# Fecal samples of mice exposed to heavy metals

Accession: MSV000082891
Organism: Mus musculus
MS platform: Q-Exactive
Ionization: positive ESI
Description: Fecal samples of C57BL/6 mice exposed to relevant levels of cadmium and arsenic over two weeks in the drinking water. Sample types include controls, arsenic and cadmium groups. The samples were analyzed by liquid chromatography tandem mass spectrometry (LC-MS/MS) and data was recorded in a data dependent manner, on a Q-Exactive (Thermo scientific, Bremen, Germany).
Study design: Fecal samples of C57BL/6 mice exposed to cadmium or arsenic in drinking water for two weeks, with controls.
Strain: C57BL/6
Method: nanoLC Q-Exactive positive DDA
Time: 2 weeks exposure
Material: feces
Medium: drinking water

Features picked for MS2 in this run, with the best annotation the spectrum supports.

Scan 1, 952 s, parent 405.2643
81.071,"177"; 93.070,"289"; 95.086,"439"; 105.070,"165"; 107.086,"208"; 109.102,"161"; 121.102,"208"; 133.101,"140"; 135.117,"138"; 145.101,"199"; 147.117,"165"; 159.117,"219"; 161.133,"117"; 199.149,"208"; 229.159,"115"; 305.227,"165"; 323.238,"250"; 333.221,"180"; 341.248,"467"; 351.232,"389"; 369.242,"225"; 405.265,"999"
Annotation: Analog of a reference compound (CC(CCC(=O)O)C1CCC2C3C(=O)C(O)C4CC(O)CCC4(C)C3CCC12C); mass difference -2.0157, -H2. Likely C24H36O5, observed as [M+H]+. The scaffold is a hypothesis.
Fragment ions: 405.265: C24H37O5+ (precursor) | 369.242: C24H33O3+ (2 H2O lost) | 351.232: C24H31O2+ (3 H2O lost) | 341.248: C23H33O2+ (CH2O2 + H2O lost) | 333.221: C24H29O+ (H8O4 lost) | 323.238: C23H31O+ (CH6O4 lost) | 305.227: C23H29+ (CH8O5 lost) | 229.159: C16H21O+ (C8H16O4 lost) | 199.149: C15H19+ | 161.133: C12H17+ | 159.117: C12H15+ | 147.117: C11H15+ | 145.101: C11H13+ | 135.117: C10H15+ | 133.101: C10H13+ | 121.102: C9H13+ | 109.102: C8H13+ | 107.086: C8H11+ | 105.070: C8H9+ | 95.086: C7H11+ | 93.070: C7H9+ | 81.071: C6H9+

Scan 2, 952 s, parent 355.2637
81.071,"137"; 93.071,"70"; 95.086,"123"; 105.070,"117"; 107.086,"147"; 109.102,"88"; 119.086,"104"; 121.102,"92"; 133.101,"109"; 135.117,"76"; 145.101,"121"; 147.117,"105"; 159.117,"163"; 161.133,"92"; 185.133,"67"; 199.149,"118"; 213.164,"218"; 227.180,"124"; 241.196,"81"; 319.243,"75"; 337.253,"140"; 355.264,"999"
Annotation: Composition C24H35O2+; not identified further. Class: Steroids and steroid derivatives. May be an in-source fragment.
Fragment ions: 355.264: C24H35O2+ (precursor) | 337.253: C24H33O+ (H2O lost) | 319.243: C24H31+ (2 H2O lost) | 241.196: C18H25+ (C6H10O2 lost) | 227.180: C17H23+ (C7H12O2 lost) | 213.164: C16H21+ (C8H14O2 lost) | 199.149: C15H19+ (C9H16O2 lost) | 185.133: C14H17+ (C10H18O2 lost) | 161.133: C12H17+ (C12H18O2 lost) | 159.117: C12H15+ (C12H20O2 lost) | 147.117: C11H15+ | 145.101: C11H13+ | 135.117: C10H15+ | 133.101: C10H13+ | 121.102: C9H13+ | 119.086: C9H11+ | 109.102: C8H13+ | 107.086: C8H11+ | 105.070: C8H9+ | 95.086: C7H11+ | 93.071: C7H9+ | 81.071: C6H9+

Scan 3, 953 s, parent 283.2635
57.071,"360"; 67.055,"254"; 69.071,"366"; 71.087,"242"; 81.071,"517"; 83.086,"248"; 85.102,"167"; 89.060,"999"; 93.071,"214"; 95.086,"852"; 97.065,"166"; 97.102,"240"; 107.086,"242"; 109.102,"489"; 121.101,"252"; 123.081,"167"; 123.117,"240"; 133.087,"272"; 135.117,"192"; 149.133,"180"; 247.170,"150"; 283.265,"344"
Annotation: Likely formula C18H34O2 ([M+H]+, ion C18H35O2+).
Fragment ions: 283.265: C18H35O2+ (precursor) | 149.133: C11H17+ (C7H18O2 lost) | 135.117: C10H15+ (C8H20O2 lost) | 123.117: C9H15+ (C9H20O2 lost) | 123.081: C8H11O+ (C10H24O lost) | 121.101: C9H13+ (C9H22O2 lost) | 109.102: C8H13+ (C10H22O2 lost) | 107.086: C8H11+ (C10H24O2 lost) | 97.102: C7H13+ (C11H22O2 lost) | 97.065: C6H9O+ (C12H26O lost) | 95.086: C7H11+ (C11H24O2 lost) | 93.071: C7H9+ (C11H26O2 lost) | 85.102: C6H13+ (C12H22O2 lost) | 83.086: C6H11+ | 81.071: C6H9+ | 71.087: C5H11+ | 69.071: C5H9+ | 67.055: C5H7+ | 57.071: C4H9+

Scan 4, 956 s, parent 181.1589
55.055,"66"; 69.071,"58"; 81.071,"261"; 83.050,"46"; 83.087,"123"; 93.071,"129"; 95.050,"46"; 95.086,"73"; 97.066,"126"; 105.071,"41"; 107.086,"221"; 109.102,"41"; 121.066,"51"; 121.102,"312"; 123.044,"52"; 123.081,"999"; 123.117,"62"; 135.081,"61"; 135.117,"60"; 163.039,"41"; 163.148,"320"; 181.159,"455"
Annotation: Composition C12H21O+; not identified further.
Fragment ions: 181.159: C12H21O+ (precursor) | 163.148: C12H19+ (H2O lost) | 135.117: C10H15+ (C2H6O lost) | 123.117: C9H15+ (C3H6O lost) | 123.081: C8H11O+ (C4H10 lost) | 121.102: C9H13+ (C3H8O lost) | 109.102: C8H13+ (C4H8O lost) | 107.086: C8H11+ (C4H10O lost) | 97.066: C6H9O+ (C6H12 lost) | 95.086: C7H11+ (C5H10O lost) | 95.050: C6H7O+ (C6H14 lost) | 93.071: C7H9+ (C5H12O lost) | 83.087: C6H11+ (C6H10O lost) | 83.050: C5H7O+ (C7H14 lost) | 81.071: C6H9+ (C6H12O lost) | 69.071: C5H9+ (C7H12O lost) | 55.055: C4H7+ (C8H14O lost)

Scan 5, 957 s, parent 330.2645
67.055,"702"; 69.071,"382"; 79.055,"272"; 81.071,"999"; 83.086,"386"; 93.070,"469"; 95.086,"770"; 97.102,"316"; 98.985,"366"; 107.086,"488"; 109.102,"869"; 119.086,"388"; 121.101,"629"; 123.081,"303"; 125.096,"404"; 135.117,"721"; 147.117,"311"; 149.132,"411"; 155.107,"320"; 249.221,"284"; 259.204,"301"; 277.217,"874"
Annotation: Likely formula C18H32O4 ([M+NH4]+, ion C18H36NO4+).
Fragment ions: 277.217: C18H29O2+ (2 H2O + NH3 lost) | 249.221: C17H29O+ (CH7NO3 lost) | 155.107: C9H15O2+ (C9H21NO2 lost) | 149.132: C11H17+ (C7H19NO4 lost) | 147.117: C11H15+ (C7H21NO4 lost) | 135.117: C10H15+ (C8H21NO4 lost) | 125.096: C8H13O+ | 123.081: C8H11O+ | 121.101: C9H13+ | 119.086: C9H11+ | 109.102: C8H13+ | 107.086: C8H11+ | 97.102: C7H13+ | 95.086: C7H11+ | 93.070: C7H9+ | 83.086: C6H11+ | 81.071: C6H9+ | 79.055: C6H7+ | 69.071: C5H9+ | 67.055: C5H7+

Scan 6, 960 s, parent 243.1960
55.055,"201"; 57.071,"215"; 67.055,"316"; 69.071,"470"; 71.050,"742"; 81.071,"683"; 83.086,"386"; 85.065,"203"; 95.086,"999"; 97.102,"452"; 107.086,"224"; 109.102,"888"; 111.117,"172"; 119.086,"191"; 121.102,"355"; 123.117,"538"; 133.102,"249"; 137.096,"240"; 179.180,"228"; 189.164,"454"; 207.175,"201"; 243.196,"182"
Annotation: Level 3: related to FA 18:2;O, with -C4H6 (-54.0470 Da). That gives C14H26O3 ([M+H]+). Treat the relationship as a lead only.
Fragment ions: 243.196: C14H27O3+ (precursor) | 207.175: C14H23O+ (2 H2O lost) | 189.164: C14H21+ (3 H2O lost) | 133.102: C10H13+ (C4H14O3 lost) | 123.117: C9H15+ (C5H12O3 lost) | 121.102: C9H13+ (C5H14O3 lost) | 119.086: C9H11+ (C5H16O3 lost) | 111.117: C8H15+ (C6H12O3 lost) | 109.102: C8H13+ (C6H14O3 lost) | 107.086: C8H11+ (C6H16O3 lost) | 97.102: C7H13+ (C7H14O3 lost) | 95.086: C7H11+ (C7H16O3 lost) | 85.065: C5H9O+ (C9H18O2 lost) | 83.086: C6H11+ (C8H16O3 lost) | 81.071: C6H9+ (C8H18O3 lost) | 71.050: C4H7O+ (C10H20O2 lost) | 69.071: C5H9+ (C9H18O3 lost) | 67.055: C5H7+ (C9H20O3 lost) | 57.071: C4H9+ (C10H18O3 lost) | 55.055: C4H7+ (C10H20O3 lost)

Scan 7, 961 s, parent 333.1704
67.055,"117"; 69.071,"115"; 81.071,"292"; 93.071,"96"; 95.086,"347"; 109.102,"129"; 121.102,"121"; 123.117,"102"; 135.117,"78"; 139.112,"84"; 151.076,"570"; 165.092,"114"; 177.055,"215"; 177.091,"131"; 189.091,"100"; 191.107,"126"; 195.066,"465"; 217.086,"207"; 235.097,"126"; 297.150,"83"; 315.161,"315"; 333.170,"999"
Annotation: Composition C19H25O5+; not identified further.
Fragment ions: 333.170: C19H25O5+ (precursor) | 315.161: C19H23O4+ (H2O lost) | 297.150: C19H21O3+ (2 H2O lost) | 235.097: C13H15O4+ (C6H10O lost) | 217.086: C13H13O3+ (C6H12O2 lost) | 195.066: C10H11O4+ (C9H14O lost) | 191.107: C12H15O2+ (C7H10O3 lost) | 189.091: C12H13O2+ (C7H12O3 lost) | 177.091: C11H13O2+ (C8H12O3 lost) | 177.055: C10H9O3+ (C9H16O2 lost) | 165.092: C10H13O2+ (C9H12O3 lost) | 151.076: C9H11O2+ (C10H14O3 lost) | 139.112: C9H15O+ (C10H10O4 lost) | 135.117: C10H15+ (C9H10O5 lost) | 123.117: C9H15+ | 121.102: C9H13+ | 109.102: C8H13+ | 95.086: C7H11+ | 93.071: C7H9+ | 81.071: C6H9+ | 69.071: C5H9+ | 67.055: C5H7+

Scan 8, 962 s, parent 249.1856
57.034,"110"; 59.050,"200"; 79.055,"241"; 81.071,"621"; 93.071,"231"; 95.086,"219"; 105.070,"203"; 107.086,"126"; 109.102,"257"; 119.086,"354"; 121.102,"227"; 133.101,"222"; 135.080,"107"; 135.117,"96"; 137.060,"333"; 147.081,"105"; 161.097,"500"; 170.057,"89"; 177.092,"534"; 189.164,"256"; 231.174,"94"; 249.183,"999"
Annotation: No confident match or formula.

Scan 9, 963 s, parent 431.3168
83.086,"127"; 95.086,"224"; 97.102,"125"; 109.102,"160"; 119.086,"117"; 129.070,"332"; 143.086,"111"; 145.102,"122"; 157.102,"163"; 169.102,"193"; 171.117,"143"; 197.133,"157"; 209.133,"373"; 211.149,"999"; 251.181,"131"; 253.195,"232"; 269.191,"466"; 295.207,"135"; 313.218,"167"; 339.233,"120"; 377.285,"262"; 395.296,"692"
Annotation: Composition C27H43O4+; not identified further. Class: Steroids and steroid derivatives.
Fragment ions: 395.296: C27H39O2+ (2 H2O lost) | 377.285: C27H37O+ (3 H2O lost) | 313.218: C21H29O2+ (C6H14O2 lost) | 269.191: C19H25O+ (C8H18O3 lost) | 253.195: C19H25+ (C8H18O4 lost) | 211.149: C16H19+ | 209.133: C16H17+ | 197.133: C15H17+ | 171.117: C13H15+ | 169.102: C13H13+ | 157.102: C12H13+ | 145.102: C11H13+ | 143.086: C11H11+ | 129.070: C10H9+ | 119.086: C9H11+ | 109.102: C8H13+ | 97.102: C7H13+ | 95.086: C7H11+ | 83.086: C6H11+

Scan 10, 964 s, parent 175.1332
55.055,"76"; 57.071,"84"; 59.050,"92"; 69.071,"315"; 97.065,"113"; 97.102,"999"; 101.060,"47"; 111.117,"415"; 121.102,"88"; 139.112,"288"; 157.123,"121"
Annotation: Likely formula C9H18O3 ([M+H]+, ion C9H19O3+).
Fragment ions: 157.123: C9H17O2+ (H2O lost) | 139.112: C9H15O+ (2 H2O lost) | 121.102: C9H13+ (3 H2O lost) | 111.117: C8H15+ (CH2O2 + H2O lost) | 101.060: C5H9O2+ (C4H10O lost) | 97.102: C7H13+ (C2H6O3 lost) | 97.065: C6H9O+ (C3H10O2 lost) | 69.071: C5H9+ (C4H10O3 lost) | 59.050: C3H7O+ (C6H12O2 lost) | 57.071: C4H9+ (C5H10O3 lost) | 55.055: C4H7+ (C5H12O3 lost)
Ranked candidates for C9H18O3 [M+H]+: Nonanoic acid, 3-hydroxy-, (S)-, CCCCCCC(O)CC(=O)O (0.06) | 3-hydroxy-4-methyloctanoic acid, CCCCC(C)C(O)CC(=O)O (0.05) | none of these (0.89)

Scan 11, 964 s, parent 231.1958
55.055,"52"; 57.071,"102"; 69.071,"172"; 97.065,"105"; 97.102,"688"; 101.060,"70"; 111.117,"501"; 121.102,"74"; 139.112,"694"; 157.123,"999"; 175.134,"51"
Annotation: Likely formula C13H26O3 ([M+H]+, ion C13H27O3+).
Fragment ions: 175.134: C9H19O3+ (C4H8 lost) | 157.123: C9H17O2+ (C4H10O lost) | 121.102: C9H13+ (C4H14O3 lost) | 111.117: C8H15+ (C5H12O3 lost) | 101.060: C5H9O2+ (C8H18O lost) | 97.102: C7H13+ (C6H14O3 lost) | 97.065: C6H9O+ (C7H18O2 lost) | 69.071: C5H9+ (C8H18O3 lost) | 57.071: C4H9+ (C9H18O3 lost) | 55.055: C4H7+ (C9H20O3 lost)

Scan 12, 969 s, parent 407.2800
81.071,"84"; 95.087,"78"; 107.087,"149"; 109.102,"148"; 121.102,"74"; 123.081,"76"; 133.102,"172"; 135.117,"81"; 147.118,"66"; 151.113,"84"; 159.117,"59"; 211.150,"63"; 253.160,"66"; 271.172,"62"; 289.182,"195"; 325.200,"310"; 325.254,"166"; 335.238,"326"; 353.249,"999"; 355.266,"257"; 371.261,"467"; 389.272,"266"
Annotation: Composition C24H39O5+; not identified further. Class: Steroids and steroid derivatives.
Fragment ions: 389.272: C24H37O4+ (H2O lost) | 371.261: C24H35O3+ (2 H2O lost) | 353.249: C24H33O2+ (3 H2O lost) | 335.238: C24H31O+ (H8O4 lost) | 325.254: C23H33O+ (CH6O4 lost) | 289.182: C18H25O3+ (C6H14O2 lost) | 211.150: C16H19+ (C8H20O5 lost) | 159.117: C12H15+ | 151.113: C10H15O+ | 147.118: C11H15+ | 135.117: C10H15+ | 133.102: C10H13+ | 123.081: C8H11O+ | 121.102: C9H13+ | 109.102: C8H13+ | 107.087: C8H11+ | 95.087: C7H11+ | 81.071: C6H9+

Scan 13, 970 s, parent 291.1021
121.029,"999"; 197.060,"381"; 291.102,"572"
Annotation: Composition C19H15O3+; not identified further. Class: Benzene and substituted derivatives.
Fragment ions: 291.102: C19H15O3+ (precursor) | 197.060: C13H9O2+ (C6H6O lost) | 121.029: C7H5O2+ (C12H10O lost)

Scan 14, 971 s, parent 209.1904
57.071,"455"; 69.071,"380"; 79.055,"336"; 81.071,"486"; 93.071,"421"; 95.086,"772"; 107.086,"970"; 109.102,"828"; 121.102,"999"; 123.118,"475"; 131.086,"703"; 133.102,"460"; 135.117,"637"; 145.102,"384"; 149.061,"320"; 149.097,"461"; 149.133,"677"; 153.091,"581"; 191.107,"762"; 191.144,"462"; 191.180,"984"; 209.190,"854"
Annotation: Composition C14H25O+; not identified further.
Fragment ions: 209.190: C14H25O+ (precursor) | 191.180: C14H23+ (H2O lost) | 149.133: C11H17+ (C3H8O lost) | 135.117: C10H15+ (C4H10O lost) | 123.118: C9H15+ (C5H10O lost) | 121.102: C9H13+ (C5H12O lost) | 109.102: C8H13+ (C6H12O lost) | 107.086: C8H11+ (C6H14O lost) | 95.086: C7H11+ (C7H14O lost) | 93.071: C7H9+ (C7H16O lost) | 81.071: C6H9+ (C8H16O lost) | 79.055: C6H7+ (C8H18O lost) | 69.071: C5H9+ (C9H16O lost) | 57.071: C4H9+ (C10H16O lost)

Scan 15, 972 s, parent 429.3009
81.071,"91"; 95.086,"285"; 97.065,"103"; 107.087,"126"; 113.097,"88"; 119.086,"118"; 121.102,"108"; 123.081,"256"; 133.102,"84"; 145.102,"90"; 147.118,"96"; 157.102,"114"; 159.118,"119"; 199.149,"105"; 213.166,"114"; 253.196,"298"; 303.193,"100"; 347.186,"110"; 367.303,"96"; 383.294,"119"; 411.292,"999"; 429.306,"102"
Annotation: Composition C27H41O4+; not identified further.
Fragment ions: 429.306: C27H41O4+ (precursor) | 411.292: C27H39O3+ (H2O lost) | 383.294: C26H39O2+ (CH2O2 lost) | 253.196: C19H25+ (C8H16O4 lost) | 213.166: C16H21+ | 199.149: C15H19+ | 159.118: C12H15+ | 157.102: C12H13+ | 147.118: C11H15+ | 145.102: C11H13+ | 133.102: C10H13+ | 123.081: C8H11O+ | 121.102: C9H13+ | 119.086: C9H11+ | 113.097: C7H13O+ | 107.087: C8H11+ | 97.065: C6H9O+ | 95.086: C7H11+ | 81.071: C6H9+

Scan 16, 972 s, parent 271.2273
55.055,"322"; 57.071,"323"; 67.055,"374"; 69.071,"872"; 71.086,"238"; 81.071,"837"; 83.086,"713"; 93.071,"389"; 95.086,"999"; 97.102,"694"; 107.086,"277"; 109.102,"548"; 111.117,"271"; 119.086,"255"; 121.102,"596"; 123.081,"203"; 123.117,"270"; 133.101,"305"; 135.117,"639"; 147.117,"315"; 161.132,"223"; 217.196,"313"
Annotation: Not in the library, but it fragments like FA 18:2;O offset by -26.0157 = -C2H2. Likely C16H30O3, observed as [M+H]+. Most simply C2H2 fewer, position undetermined. Treat the relationship as a lead only.
Fragment ions: 217.196: C16H25+ (3 H2O lost) | 147.117: C11H15+ (C5H16O3 lost) | 135.117: C10H15+ (C6H16O3 lost) | 133.101: C10H13+ (C6H18O3 lost) | 123.117: C9H15+ (C7H16O3 lost) | 121.102: C9H13+ (C7H18O3 lost) | 119.086: C9H11+ (C7H20O3 lost) | 111.117: C8H15+ (C8H16O3 lost) | 109.102: C8H13+ (C8H18O3 lost) | 107.086: C8H11+ (C8H20O3 lost) | 97.102: C7H13+ (C9H18O3 lost) | 95.086: C7H11+ (C9H20O3 lost) | 93.071: C7H9+ (C9H22O3 lost) | 83.086: C6H11+ (C10H20O3 lost) | 81.071: C6H9+ (C10H22O3 lost) | 71.086: C5H11+ | 69.071: C5H9+ | 67.055: C5H7+ | 57.071: C4H9+ | 55.055: C4H7+

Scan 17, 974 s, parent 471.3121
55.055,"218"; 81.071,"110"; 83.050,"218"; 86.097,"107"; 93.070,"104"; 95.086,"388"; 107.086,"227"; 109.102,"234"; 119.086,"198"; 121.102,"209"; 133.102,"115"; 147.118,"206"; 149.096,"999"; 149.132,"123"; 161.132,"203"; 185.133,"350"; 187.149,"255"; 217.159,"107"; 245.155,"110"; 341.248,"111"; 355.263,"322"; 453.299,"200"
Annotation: Level 4: C29H43O5+.
Fragment ions: 355.263: C24H35O2+ (C5H8O3 lost) | 341.248: C23H33O2+ (C6H10O3 lost) | 245.155: C16H21O2+ | 217.159: C15H21O+ | 187.149: C14H19+ | 185.133: C14H17+ | 161.132: C12H17+ | 149.132: C11H17+ | 149.096: C10H13O+ | 147.118: C11H15+ | 133.102: C10H13+ | 121.102: C9H13+ | 119.086: C9H11+ | 109.102: C8H13+ | 107.086: C8H11+ | 95.086: C7H11+ | 93.070: C7H9+ | 83.050: C5H7O+ | 81.071: C6H9+ | 55.055: C4H7+

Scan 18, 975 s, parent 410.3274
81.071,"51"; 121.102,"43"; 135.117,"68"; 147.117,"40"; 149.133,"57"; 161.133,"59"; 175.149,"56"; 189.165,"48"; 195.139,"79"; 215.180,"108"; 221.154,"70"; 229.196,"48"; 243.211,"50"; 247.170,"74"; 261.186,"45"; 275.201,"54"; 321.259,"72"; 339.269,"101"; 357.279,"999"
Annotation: ChenoDeoxyCholic acid, CC(CCC(=O)O)C1CCC2C3C(O)CC4CC(O)CCC4(C)C3CCC12C or a close isomer (C24H40O4, [M+NH4]+). Class: Steroids and steroid derivatives.
Fragment ions: 357.279: C24H37O2+ (2 H2O + NH3 lost) | 339.269: C24H35O+ (H9NO3 lost) | 321.259: C24H33+ (H11NO4 lost) | 221.154: C14H21O2+ (C10H23NO2 lost) | 215.180: C16H23+ (C8H21NO4 lost) | 195.139: C12H19O2+ | 189.165: C14H21+ | 175.149: C13H19+ | 161.133: C12H17+ | 149.133: C11H17+ | 147.117: C11H15+ | 135.117: C10H15+ | 121.102: C9H13+ | 81.071: C6H9+
Ranked candidates for C24H40O4 [M+NH4]+: Deoxycholic acid, CC(CCC(=O)O)C1CCC2C3CCC4CC(O)CCC4(C)C3CC(O)C12C (0.30) | ChenoDeoxyCholic acid, CC(CCC(=O)O)C1CCC2C3C(O)CC4CC(O)CCC4(C)C3CCC12C (0.11) | Hyodeoxycholic acid, CC(CCC(=O)O)C1CCC2C3CC(O)C4CC(O)CCC4(C)C3CCC12C (0.09) | 11beta,12beta-Dihydroxy-5beta-cholan-24-oic Acid, CC(CCC(=O)O)C1CCC2C3CCC4CCCCC4(C)C3C(O)C(O)C12C (0.05) | CC(CCC(=O)O)C1CCC2C3CCC4CC(O)CCC4(C)C3C(O)CC12C (0.05) | none of these (0.40)

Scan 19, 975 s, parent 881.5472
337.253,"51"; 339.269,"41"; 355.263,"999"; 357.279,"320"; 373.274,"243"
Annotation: Unknown.

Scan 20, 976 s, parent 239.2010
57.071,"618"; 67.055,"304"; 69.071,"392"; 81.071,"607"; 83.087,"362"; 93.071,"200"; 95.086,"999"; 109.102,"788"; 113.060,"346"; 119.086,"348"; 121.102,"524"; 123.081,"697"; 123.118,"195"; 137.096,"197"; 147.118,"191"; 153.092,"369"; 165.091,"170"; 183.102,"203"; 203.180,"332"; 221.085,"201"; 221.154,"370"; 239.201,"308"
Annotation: Composition C15H27O2+; not identified further.
Fragment ions: 239.201: C15H27O2+ (precursor) | 203.180: C15H23+ (2 H2O lost) | 153.092: C9H13O2+ (C6H14 lost) | 137.096: C9H13O+ (C6H14O lost) | 123.118: C9H15+ (C6H12O2 lost) | 123.081: C8H11O+ (C7H16O lost) | 121.102: C9H13+ (C6H14O2 lost) | 119.086: C9H11+ (C6H16O2 lost) | 113.060: C6H9O2+ (C9H18 lost) | 109.102: C8H13+ (C7H14O2 lost) | 95.086: C7H11+ (C8H16O2 lost) | 93.071: C7H9+ (C8H18O2 lost) | 83.087: C6H11+ (C9H16O2 lost) | 81.071: C6H9+ (C9H18O2 lost) | 69.071: C5H9+ (C10H18O2 lost) | 67.055: C5H7+ (C10H20O2 lost) | 57.071: C4H9+ (C11H18O2 lost)

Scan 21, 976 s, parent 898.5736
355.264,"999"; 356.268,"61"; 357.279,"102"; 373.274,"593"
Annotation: No annotation.

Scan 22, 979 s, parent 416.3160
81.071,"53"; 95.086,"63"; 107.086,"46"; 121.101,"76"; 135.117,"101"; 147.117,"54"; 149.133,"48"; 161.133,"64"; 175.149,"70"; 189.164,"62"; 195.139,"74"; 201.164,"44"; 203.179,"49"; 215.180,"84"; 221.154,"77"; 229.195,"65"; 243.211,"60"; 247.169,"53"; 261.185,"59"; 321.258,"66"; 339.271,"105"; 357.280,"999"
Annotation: Composition C26H42NO3+; not identified further. Class: Steroids and steroid derivatives.
Fragment ions: 357.280: C24H37O2+ (C2H5NO lost) | 339.271: C24H35O+ (C2H7NO2 lost) | 321.258: C24H33+ (C2H9NO3 lost) | 261.185: C17H25O2+ (C9H17NO lost) | 247.169: C16H23O2+ (C10H19NO lost) | 243.211: C18H27+ (C8H15NO3 lost) | 229.195: C17H25+ (C9H17NO3 lost) | 221.154: C14H21O2+ (C12H21NO lost) | 215.180: C16H23+ | 203.179: C15H23+ | 201.164: C15H21+ | 195.139: C12H19O2+ | 189.164: C14H21+ | 175.149: C13H19+ | 161.133: C12H17+ | 149.133: C11H17+ | 147.117: C11H15+ | 135.117: C10H15+ | 121.101: C9H13+ | 107.086: C8H11+ | 95.086: C7H11+ | 81.071: C6H9+

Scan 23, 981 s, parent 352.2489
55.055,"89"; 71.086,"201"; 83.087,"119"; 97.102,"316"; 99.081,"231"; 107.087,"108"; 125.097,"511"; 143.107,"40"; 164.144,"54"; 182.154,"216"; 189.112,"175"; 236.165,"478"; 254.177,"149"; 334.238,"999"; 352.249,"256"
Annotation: Composition C20H34NO4+; not identified further.
Fragment ions: 352.249: C20H34NO4+ (precursor) | 334.238: C20H32NO3+ (H2O lost) | 254.177: C14H24NO3+ (C6H10O lost) | 236.165: C14H22NO2+ (C6H12O2 lost) | 189.112: C9H17O4+ (C11H17N lost) | 182.154: C11H20NO+ (C9H14O3 lost) | 164.144: C11H18N+ (C9H16O4 lost) | 143.107: C8H15O2+ | 125.097: C8H13O+ | 107.087: C8H11+ | 99.081: C6H11O+ | 97.102: C7H13+ | 83.087: C6H11+ | 71.086: C5H11+ | 55.055: C4H7+

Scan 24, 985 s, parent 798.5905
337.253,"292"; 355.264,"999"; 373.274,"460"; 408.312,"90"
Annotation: Unknown.

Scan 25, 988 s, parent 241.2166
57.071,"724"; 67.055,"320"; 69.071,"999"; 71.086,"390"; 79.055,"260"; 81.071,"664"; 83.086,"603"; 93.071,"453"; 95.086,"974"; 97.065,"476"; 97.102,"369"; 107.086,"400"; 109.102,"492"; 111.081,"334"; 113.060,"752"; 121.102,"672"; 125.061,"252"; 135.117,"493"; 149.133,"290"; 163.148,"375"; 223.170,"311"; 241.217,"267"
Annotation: Composition C15H29O2+; not identified further.
Fragment ions: 241.217: C15H29O2+ (precursor) | 163.148: C12H19+ (C3H10O2 lost) | 121.102: C9H13+ (C6H16O2 lost) | 113.060: C6H9O2+ (C9H20 lost) | 111.081: C7H11O+ (C8H18O lost) | 109.102: C8H13+ (C7H16O2 lost) | 107.086: C8H11+ (C7H18O2 lost) | 97.102: C7H13+ (C8H16O2 lost) | 97.065: C6H9O+ (C9H20O lost) | 95.086: C7H11+ (C8H18O2 lost) | 93.071: C7H9+ (C8H20O2 lost) | 83.086: C6H11+ (C9H18O2 lost) | 81.071: C6H9+ (C9H20O2 lost) | 79.055: C6H7+ (C9H22O2 lost) | 71.086: C5H11+ (C10H18O2 lost) | 69.071: C5H9+ (C10H20O2 lost) | 67.055: C5H7+ (C10H22O2 lost) | 57.071: C4H9+ (C11H20O2 lost)
